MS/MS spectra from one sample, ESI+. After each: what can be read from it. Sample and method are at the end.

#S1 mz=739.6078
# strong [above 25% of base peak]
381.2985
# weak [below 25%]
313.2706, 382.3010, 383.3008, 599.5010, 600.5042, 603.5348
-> Ion formula C42H84NaO8+; adduct and structure open. It comes off at 517 s.

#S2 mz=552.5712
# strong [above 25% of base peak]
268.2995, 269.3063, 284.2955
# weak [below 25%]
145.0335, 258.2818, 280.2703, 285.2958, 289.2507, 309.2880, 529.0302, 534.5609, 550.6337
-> Likely formula C36H73NO2 ([M+H]+, ion C36H74NO2+). It comes off at 615 s.
Peaks:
268.2995: C18H38N+
284.2955: C18H38NO+
534.5609: C36H72NO+ loss of H2O
Chance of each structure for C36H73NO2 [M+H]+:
N-[(2S,3R)-3-hydroxyoctadecan-2-yl]octadecanamide, CCCCCCCCCCCCCCCCCC(=O)NC(C)C(O)CCCCCCCCCCCCCCC: 0.25
N-(12-hydroxyoctadecyl)octadecanamide, CCCCCCCCCCCCCCCCCC(=O)NCCCCCCCCCCCC(O)CCCCCC: 0.06
something else: 0.69

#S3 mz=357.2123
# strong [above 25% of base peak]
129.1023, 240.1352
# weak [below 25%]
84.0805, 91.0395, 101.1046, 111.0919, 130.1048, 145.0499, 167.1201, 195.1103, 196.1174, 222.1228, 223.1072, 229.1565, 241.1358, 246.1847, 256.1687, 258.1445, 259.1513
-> Ion formula C16H29N4O5+; adduct and structure open. It comes off at 39 s.
Peaks:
84.0805: C5H10N+
91.0395: C3H7O3+
111.0919: C6H11N2+
129.1023: C6H13N2O+
145.0499: C6H9O4+
222.1228: C11H16N3O2+
223.1072: C11H15N2O3+
240.1352: C11H18N3O3+
258.1445: C11H20N3O4+ loss of C5H9NO
Chance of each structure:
Glu-Lys-Val, CC(C)C(NC(=O)C(CCCCN)NC(=O)C(N)CCC(=O)O)C(=O)O as [M+H-H2O]+: 0.17
CC(C)C(NC(=O)C(CCCCN)NC(=O)C1CCC(=O)N1)C(=O)O as [M+H]+ (in silico): 0.11
something else: 0.72

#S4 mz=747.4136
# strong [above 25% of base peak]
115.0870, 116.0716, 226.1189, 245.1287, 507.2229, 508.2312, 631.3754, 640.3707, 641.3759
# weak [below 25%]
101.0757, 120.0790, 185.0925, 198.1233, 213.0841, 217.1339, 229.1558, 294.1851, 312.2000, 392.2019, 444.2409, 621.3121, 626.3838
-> Formula C43H51FN8O3 ([M+H]+), rings plus double bonds: 22. No structure assigned. It comes off at 254 s.
Peaks:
101.0757: C6H10F+
115.0870: C5H11N2O+
116.0716: C5H10NO2+
185.0925: C8H13N2O3+
198.1233: C9H16N3O2+
226.1189: C10H16N3O3+
229.1558: C11H21N2O3+
312.2000: C20H25FN2+•
507.2229: C28H27N8O2+
640.3707: C41H45FN6+•

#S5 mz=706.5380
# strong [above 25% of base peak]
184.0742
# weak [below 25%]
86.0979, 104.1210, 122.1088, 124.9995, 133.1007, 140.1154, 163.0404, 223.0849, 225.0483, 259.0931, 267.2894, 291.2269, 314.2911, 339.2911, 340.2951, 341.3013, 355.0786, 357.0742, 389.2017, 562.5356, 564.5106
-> [M+H]+ of PC 30:0, C38H76NO8P (rule-based lipid annotation). It comes off at 588 s.
Peaks:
124.9995: C2H6O4P+
184.0742: C5H15NO4P+
339.2911: C21H39O3+

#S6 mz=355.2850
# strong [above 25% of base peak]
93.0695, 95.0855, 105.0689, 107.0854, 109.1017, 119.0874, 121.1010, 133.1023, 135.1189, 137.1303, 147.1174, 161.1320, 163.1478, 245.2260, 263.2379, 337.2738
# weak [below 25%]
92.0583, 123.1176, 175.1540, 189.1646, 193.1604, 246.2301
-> Likely formula C21H38O4 ([M+H]+, ion C21H39O4+). It comes off at 453 s.
Peaks:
93.0695: C7H9+
95.0855: C7H11+
107.0854: C8H11+
109.1017: C8H13+
121.1010: C9H13+
123.1176: C9H15+
147.1174: C11H15+
161.1320: C12H17+
163.1478: C12H19+
189.1646: C14H21+
245.2260: C18H29+
263.2379: C18H31O+ loss of C3H8O3
337.2738: C21H37O3+ loss of H2O

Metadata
Species: Homo sapiens
Instrument: maXis
Study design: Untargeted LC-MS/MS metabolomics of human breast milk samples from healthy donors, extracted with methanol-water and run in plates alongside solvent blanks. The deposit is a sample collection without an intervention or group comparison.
Extract: methanol-water (4:1)
Material: breast milk
Method: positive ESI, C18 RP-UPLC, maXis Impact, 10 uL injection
Clinical group: healthy
Keywords: breast milk, GNPS, SEED CMI
Accession: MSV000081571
